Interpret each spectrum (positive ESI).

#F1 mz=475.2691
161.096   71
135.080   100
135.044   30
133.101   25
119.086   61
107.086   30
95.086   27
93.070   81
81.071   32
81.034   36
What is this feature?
The ion is C27H39O7+. Estimated probability 0.98. CE 27.5.
Peak formulas, by exact mass: 161.096 C11H13O+; 135.080 C9H11O+; 135.044 C8H7O2+; 133.101 C10H13+; 119.086 C9H11+; 107.086 C8H11+; 95.086 C7H11+; 93.070 C7H9+; 81.071 C6H9+; 81.034 C5H5O+

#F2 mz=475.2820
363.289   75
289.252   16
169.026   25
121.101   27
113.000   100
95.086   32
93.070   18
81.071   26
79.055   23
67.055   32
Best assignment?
Likely formula C24H43O7P ([M+H]+, ion C24H44O7P+). Estimated probability 0.93. CE 27.5.
Ranked candidates for C24H43O7P [M+H]+: CCCCCC=CCC=CCC=CCCCCCCC(=O)OCC(O)COP(=O)(O)OC (in silico) 16%; not listed 84%
Peak formulas, by exact mass: 363.289 C23H39O3+ (loss of CH5O4P); 289.252 C20H33O+ (loss of C4H11O6P); 169.026 C4H10O5P+; 121.101 C9H13+; 113.000 CH6O4P+; 95.086 C7H11+; 93.070 C7H9+; 81.071 C6H9+; 79.055 C6H7+; 67.055 C5H7+

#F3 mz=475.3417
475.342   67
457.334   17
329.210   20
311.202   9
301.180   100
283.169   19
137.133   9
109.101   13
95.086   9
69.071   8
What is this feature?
The ion is C29H47O5+. Likely class: Steroids and steroid derivatives. Estimated probability 0.99. CE 27.5.
Peak formulas, by exact mass: 475.342 precursor; 301.180 C19H25O3+ (loss of C10H22O2); 137.133 C10H17+; 109.101 C8H13+; 95.086 C7H11+; 69.071 C5H9+

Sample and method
Source given for the study: Taxus wallichiana var. chinensis
MS platform: Q Exactive
Project: Reference metabolome of Taxus wallichiana var. chinensis, several tissues, redundant spectra removed
